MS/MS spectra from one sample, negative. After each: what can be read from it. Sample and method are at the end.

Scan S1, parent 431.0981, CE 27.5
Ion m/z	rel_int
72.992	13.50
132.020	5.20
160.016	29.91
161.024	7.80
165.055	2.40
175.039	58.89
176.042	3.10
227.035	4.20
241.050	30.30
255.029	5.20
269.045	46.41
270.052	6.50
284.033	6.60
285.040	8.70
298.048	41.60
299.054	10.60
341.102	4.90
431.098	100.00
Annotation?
Fragments: 269.045 C15H9O5-, 241.050 C14H9O4-, 175.039 C10H7O3-. Ion C21H19O10-, likely [M-H]- of C21H20O10; structure open. Class: Flavonoids. Estimated probability 0.93.
Structure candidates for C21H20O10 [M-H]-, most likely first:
Kaempferide 3-arabinopyranoside, COc1ccc(-c2oc3cc(O)cc(O)c3c(=O)c2OC2OCC(O)C(O)C2O)cc1, p=10%
COc1cc(O)c2c(=O)c(OC3OCC(O)C(O)C3O)c(-c3ccc(O)cc3)oc2c1, p=5%
other, p=85%

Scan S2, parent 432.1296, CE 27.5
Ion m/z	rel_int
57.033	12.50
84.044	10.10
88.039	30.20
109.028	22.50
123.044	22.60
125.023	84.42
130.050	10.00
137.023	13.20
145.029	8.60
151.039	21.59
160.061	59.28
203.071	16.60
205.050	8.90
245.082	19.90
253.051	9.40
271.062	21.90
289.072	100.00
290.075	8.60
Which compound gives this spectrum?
Unassigned.

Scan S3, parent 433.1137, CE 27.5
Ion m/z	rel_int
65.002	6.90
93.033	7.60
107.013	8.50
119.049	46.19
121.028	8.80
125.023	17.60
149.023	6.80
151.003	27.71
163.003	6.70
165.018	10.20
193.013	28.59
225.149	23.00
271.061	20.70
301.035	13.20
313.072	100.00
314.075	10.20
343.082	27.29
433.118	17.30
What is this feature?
Neutral losses: C6H10O5 (an anhydrohexose) to 271.061. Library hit: Hemiphloin; C21H22O10; [M-H]-; c1cc(C2CC(=O)c3c(cc(O)c(C4OC(CO)C(O)C(O)C4O)c3O)O2)ccc1O. Compound class: Phenylpropanoids and polyketides / Flavonoids.

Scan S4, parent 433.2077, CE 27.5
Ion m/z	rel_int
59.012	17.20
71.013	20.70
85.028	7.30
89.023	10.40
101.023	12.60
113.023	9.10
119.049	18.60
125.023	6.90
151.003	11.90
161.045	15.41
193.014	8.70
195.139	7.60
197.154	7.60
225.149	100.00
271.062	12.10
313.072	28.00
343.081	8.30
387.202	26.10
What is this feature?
Assigned ions: 387.202 C19H31O8-, 225.149 C13H21O3-, 197.154 C12H21O2-, 195.139 C12H19O2-, 193.014 C9H5O5-, 161.045 C6H9O5-. Composition C20H33O10-; not identified further. Estimated probability 0.99.

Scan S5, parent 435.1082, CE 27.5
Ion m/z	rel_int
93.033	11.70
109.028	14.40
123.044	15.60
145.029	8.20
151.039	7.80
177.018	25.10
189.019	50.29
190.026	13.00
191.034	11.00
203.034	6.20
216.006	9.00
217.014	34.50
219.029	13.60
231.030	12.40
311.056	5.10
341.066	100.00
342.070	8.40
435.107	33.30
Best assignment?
Fragment formulas: 341.066 C18H13O7-, 219.029 C11H7O5-, 177.018 C9H5O4-. Ion C24H19O8-, likely [M-H]- of C24H20O8; structure open. Class: Flavonoids. Estimated probability 1.00.
Structure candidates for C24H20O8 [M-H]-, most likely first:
O=C1CC(c2ccc(O)cc2)c2c(O)cc3c(c2O1)CC(O)C(c1ccc(O)c(O)c1)O3 (in silico), p=9%
O=C1CC(c2ccc(O)cc2)c2c(cc(O)c3c2OC(c2ccc(O)c(O)c2)C(O)C3)O1, p=8%
other, p=83%

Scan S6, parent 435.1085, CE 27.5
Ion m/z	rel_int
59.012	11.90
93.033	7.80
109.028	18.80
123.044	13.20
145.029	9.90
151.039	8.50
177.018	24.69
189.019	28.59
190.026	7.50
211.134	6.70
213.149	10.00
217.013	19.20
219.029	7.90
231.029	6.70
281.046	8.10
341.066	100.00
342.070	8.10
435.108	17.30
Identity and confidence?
Fragments: 341.066 C18H13O7-, 281.046 C16H9O5-, 177.018 C9H5O4-, 151.039 C8H7O3-, 145.029 C9H5O2-, 123.044 C7H7O2-. Ion C24H19O8-, likely [M-H]- of C24H20O8; structure open. Class: Flavonoids. Estimated probability 0.98.
Structure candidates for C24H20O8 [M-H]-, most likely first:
O=C1CC(c2ccc(O)cc2)c2c(O)cc3c(c2O1)CC(O)C(c1ccc(O)c(O)c1)O3 (in silico), p=9%
O=C1CC(c2ccc(O)cc2)c2c(cc(O)c3c2OC(c2ccc(O)c(O)c2)C(O)C3)O1, p=8%
other, p=83%

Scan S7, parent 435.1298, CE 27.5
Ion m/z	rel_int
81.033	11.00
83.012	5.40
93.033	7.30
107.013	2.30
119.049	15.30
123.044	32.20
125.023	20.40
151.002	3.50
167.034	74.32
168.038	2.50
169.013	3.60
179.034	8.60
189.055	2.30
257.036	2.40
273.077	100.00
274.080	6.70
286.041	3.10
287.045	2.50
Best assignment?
Peaks explained: 273.077 C15H13O5-, 179.034 C9H7O4-, 167.034 C8H7O4-. Phloridzin, C21H24O10, [M-H]-, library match (level 2). SMILES O=C(CCc1ccc(O)cc1)c1c(O)cc(O)cc1OC1OC(CO)C(O)C(O)C1O A positional isomer or stereoisomer could give the same spectrum. Class: Phenylpropanoids and polyketides / Flavonoids.

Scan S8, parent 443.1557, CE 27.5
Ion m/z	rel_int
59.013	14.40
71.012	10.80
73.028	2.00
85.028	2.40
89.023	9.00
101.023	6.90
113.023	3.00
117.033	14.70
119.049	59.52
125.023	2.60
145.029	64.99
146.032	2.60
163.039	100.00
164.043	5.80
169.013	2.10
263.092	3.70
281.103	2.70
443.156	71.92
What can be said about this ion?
Fragments: 163.039 C9H7O3-, 145.029 C9H5O2-. Ion C20H27O11-, likely [M-H]- of C20H28O11; structure open. Class: Fatty Acyls. Estimated probability 0.99.

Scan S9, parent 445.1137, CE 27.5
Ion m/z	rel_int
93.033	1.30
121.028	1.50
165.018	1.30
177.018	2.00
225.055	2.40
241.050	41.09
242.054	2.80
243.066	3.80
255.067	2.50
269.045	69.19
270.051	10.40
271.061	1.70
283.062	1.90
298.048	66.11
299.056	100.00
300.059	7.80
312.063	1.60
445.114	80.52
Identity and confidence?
Assigned ions: 299.056 C16H11O6-, 269.045 C15H9O5-. Ion C22H21O10-, likely [M-H]- of C22H22O10; structure open. Class: Flavonoids. Estimated probability 1.00.

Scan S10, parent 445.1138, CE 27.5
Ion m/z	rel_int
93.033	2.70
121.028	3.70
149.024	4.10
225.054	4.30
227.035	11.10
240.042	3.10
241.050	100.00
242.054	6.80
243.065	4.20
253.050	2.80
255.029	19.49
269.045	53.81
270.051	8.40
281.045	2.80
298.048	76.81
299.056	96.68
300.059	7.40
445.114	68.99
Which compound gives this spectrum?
Assigned ions: 299.056 C16H11O6-, 269.045 C15H9O5-, 241.050 C14H9O4-, 227.035 C13H7O4-. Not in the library, but it fragments like quercitrin (CC1OC(Oc2c(-c3ccc(O)c(O)c3)oc3cc(O)cc(O)c3c2=O)C(O)C(O)C1O) offset by -1.9793 = +CH2 -O. Ion C22H21O10-, neutral C22H22O10. The link is tentative.

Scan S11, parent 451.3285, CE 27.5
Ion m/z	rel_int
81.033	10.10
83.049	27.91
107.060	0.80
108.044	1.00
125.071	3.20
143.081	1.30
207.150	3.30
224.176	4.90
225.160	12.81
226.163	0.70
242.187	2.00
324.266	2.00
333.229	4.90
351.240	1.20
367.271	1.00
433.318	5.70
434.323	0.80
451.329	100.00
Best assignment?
Fragments: 433.318 C24H41N4O3-, 225.160 C12H21N2O2-. Composition C24H43N4O4-; not identified further. Class: Lactams. Estimated probability 0.98.

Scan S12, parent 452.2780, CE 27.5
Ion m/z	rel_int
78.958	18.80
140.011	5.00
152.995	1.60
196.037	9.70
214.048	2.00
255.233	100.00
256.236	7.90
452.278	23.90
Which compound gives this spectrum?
Main product ions: 255.233 C16H31O2-, 196.037 C5H11NO5P-. Lipid: LPE 16:0 (C21H44NO7P, [M-H]-).

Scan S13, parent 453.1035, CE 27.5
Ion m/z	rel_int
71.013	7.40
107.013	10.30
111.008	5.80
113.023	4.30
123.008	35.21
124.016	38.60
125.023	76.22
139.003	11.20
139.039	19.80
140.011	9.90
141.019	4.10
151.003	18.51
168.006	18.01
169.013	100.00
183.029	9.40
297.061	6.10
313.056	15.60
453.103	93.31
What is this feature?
Unknown.

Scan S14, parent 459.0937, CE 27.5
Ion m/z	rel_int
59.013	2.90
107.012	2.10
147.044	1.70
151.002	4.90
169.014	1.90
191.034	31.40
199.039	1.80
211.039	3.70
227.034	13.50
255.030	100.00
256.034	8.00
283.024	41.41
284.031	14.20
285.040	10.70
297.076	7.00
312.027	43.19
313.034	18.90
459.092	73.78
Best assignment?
Main product ions: 285.040 C15H9O6-, 227.034 C13H7O4-, 191.034 C10H7O4-. Ion C22H19O11-, likely [M-H]- of C22H20O11; structure open. Class: Flavonoids. Estimated probability 1.00.

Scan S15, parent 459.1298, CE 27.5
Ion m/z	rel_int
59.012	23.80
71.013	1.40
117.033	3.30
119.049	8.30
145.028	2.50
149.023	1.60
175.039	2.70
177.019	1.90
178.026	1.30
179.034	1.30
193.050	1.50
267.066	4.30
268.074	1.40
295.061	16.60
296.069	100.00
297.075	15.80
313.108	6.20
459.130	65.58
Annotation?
Fragment formulas: 313.108 C18H17O5-, 295.061 C17H11O5-, 267.066 C16H11O4-. Ion C23H23O10-, likely [M-H]- of C23H24O10; structure open. Estimated probability 0.99.

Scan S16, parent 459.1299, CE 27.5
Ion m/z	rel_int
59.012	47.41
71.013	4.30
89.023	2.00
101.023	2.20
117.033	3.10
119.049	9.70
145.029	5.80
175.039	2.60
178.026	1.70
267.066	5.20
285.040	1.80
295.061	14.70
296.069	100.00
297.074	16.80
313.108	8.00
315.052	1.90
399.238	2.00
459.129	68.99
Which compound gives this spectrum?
Ion C23H23O10-, likely [M-H]- of C23H24O10; structure open. Estimated probability 0.99.

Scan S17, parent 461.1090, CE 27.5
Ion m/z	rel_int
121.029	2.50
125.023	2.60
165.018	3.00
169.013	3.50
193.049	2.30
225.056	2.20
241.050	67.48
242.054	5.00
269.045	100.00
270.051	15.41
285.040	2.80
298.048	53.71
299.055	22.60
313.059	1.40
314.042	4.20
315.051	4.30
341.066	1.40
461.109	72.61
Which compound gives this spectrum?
Fragments: 269.045 C15H9O5-, 241.050 C14H9O4-. Ion C22H21O11-, likely [M-H]- of C22H22O11; structure open. Class: Flavonoids. Estimated probability 0.99.

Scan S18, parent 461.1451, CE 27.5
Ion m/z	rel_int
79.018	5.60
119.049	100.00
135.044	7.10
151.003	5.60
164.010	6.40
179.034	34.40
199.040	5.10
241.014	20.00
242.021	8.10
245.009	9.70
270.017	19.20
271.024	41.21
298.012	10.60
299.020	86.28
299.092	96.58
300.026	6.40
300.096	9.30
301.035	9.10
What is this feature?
Unassigned.

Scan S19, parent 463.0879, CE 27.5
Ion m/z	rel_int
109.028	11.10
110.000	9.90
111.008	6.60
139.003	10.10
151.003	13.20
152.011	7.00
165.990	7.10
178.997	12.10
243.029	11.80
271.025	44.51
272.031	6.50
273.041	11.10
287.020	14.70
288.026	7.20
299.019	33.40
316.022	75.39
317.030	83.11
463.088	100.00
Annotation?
Fragments: 317.030 C15H9O8-, 243.029 C13H7O5-. C21H20O12, [M-H]-: Myricitrin or an isomer (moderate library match). CC1OC(Oc2c(-c3cc(O)c(O)c(O)c3)oc3cc(O)cc(O)c3c2=O)C(O)C(O)C1O. (Phenylpropanoids and polyketides > Flavonoids).

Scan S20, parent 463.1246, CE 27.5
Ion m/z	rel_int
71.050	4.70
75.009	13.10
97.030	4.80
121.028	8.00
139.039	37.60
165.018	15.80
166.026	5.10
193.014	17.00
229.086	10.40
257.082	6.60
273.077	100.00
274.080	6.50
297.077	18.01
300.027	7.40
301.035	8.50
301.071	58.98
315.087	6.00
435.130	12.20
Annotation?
Main product ions: 301.071 C16H13O6-, 297.077 C17H13O5-, 273.077 C15H13O5-, 193.014 C9H5O5-, 165.018 C8H5O4-, 75.009 C2H3O3-. Ion C22H23O11-, likely [M-H]- of C22H24O11; structure open. Class: Flavonoids. Estimated probability 0.99.

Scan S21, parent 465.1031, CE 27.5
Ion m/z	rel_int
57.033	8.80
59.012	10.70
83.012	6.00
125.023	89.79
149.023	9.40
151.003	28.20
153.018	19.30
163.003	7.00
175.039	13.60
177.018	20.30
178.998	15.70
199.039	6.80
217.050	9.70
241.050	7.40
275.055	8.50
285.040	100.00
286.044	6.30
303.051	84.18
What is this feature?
Neutral losses: C6H10O5 (an anhydrohexose) to 303.051, C6H12O6 (a hexose) to 285.040. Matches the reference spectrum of Taxifolin 7-glucoside. Formula C21H22O12, ion [M-H]-, structure Oc1ccc(C2Oc3cc(OC4OC(CO)C(O)C(O)C4O)cc(O)c3C(=O)C2O)cc1O. A positional isomer or stereoisomer could give the same spectrum. (Flavonoids).

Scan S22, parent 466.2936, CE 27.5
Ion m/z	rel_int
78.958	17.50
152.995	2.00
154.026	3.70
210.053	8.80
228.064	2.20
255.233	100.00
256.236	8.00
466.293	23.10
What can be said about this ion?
Assigned ions: 255.233 C16H31O2-, 210.053 C6H13NO5P-. Ion C22H45NO7P-, likely [M-H]- of C22H46NO7P; structure open. Class: Glycerophospholipids. Estimated probability 0.98.
Structure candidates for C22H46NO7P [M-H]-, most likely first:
CCCCCCCCCCCCCCCC(=O)OCC(O)COP(=O)(O)OCCNC (in silico), p=20%
1-(2-methoxy-5Z-hexadecenyl)-glycero-3-phosphoethanolamine, CCCCCCCCCCC=CCCC(COCC(O)COP(=O)(O)OCCN)OC, p=5%
CCCCCCCCCCCCCCCC(=O)OCC(COP(=O)(O)OCCN)OC, p=4%
other, p=71%

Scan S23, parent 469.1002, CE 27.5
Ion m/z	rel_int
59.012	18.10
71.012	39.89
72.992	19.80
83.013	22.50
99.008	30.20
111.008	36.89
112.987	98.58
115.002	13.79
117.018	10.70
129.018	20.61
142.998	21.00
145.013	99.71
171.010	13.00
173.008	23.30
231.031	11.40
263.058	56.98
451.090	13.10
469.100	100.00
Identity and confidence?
Main product ions: 451.090 C20H13F2N8OS-, 173.008 C7H6FO2S-. Best formula C20H16F2N8O2S as [M-H]-; not identified further.

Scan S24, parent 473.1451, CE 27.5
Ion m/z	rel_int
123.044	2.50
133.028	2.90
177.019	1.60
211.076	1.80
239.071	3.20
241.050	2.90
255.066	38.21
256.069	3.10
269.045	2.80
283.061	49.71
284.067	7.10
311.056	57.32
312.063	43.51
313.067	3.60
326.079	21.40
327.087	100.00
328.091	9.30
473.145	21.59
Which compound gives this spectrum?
Ion C24H25O10-, likely [M-H]- of C24H26O10; structure open. Class: Flavonoids. Estimated probability 0.99.

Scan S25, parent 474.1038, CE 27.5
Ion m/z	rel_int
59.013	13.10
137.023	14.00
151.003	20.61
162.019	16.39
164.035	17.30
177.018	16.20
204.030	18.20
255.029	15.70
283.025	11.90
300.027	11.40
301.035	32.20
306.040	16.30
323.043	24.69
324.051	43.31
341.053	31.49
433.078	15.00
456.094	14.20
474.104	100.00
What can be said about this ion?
Fragment formulas: 324.051 C17H10NO6-, 301.035 C15H9O7-, 204.030 C10H6NO4-, 164.035 C8H6NO3-. Ion C22H20NO11-, likely [M-H]- of C22H21NO11; structure open. Estimated probability 0.96.

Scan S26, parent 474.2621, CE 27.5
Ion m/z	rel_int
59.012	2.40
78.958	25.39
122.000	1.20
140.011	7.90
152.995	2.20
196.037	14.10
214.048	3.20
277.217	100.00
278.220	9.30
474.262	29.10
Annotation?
Peaks explained: 277.217 C18H29O2-, 196.037 C5H11NO5P-. Lipid: LPE 18:3 (C23H42NO7P, [M-H]-).

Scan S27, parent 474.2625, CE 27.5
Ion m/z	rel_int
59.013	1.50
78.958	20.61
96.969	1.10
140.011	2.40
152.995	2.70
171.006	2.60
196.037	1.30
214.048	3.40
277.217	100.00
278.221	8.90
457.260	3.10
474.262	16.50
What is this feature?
Fragments are those of a lysophosphatidylethanolamine. Mass fits LPE 18:3, C23H42NO7P, as [M-H]-. The chain is known only by its carbons and double bonds.

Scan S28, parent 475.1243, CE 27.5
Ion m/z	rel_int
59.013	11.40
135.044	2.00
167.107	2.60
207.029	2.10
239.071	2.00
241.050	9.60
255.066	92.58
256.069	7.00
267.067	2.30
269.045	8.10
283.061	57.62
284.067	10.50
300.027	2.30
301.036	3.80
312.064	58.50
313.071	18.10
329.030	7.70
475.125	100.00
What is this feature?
Fragments: 313.071 C17H13O6-, 283.061 C16H11O5-, 255.066 C15H11O4-, 241.050 C14H9O4-. Ion C23H23O11-, likely [M-H]- of C23H24O11; structure open. Class: Flavonoids. Estimated probability 0.99.
Structure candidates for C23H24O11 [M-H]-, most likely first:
Cc1c(O)c(C)c2oc(-c3ccc(O)cc3)c(OC3OC(CO)C(O)C(O)C3O)c(=O)c2c1O (in silico), p=14%
other, p=86%

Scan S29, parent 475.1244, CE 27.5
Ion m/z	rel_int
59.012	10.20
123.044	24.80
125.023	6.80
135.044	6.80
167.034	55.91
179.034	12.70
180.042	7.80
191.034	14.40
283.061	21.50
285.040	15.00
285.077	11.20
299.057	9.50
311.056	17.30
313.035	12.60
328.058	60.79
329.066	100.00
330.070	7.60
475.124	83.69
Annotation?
Fragments: 329.066 C17H13O7-, 311.056 C17H11O6-, 285.040 C15H9O6-, 283.061 C16H11O5-, 191.034 C10H7O4-, 167.034 C8H7O4-. Ion C23H23O11-, likely [M-H]- of C23H24O11; structure open. Estimated probability 0.92.
Structure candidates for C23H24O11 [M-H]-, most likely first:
CCc1c(O)cc2oc(-c3ccc(O)c(O)c3)c(OC3OC(C)C(O)C(O)C3O)c(=O)c2c1O, p=15%
COc1ccc(-c2oc3cc(O)cc(O)c3c(=O)c2OC2OC(O)C(O)C(O)C2C)cc1OC, p=5%
CCOc1cc(O)cc2oc(-c3ccc(O)c(O)c3)c(OC3OC(C)C(O)C(O)C3O)c(=O)c12, p=4%
COc1cc(-c2cc(=O)c3c(O)cc(OC4OC(C)C(O)C(O)C4O)cc3o2)cc(CO)c1O, p=4%
other, p=72%

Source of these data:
Species named by the depositors: Cheniella glauca
Mass spectrometer: Q Exactive
Dataset: Reference metabolome of Cheniella glauca, several tissues, redundant spectra removed
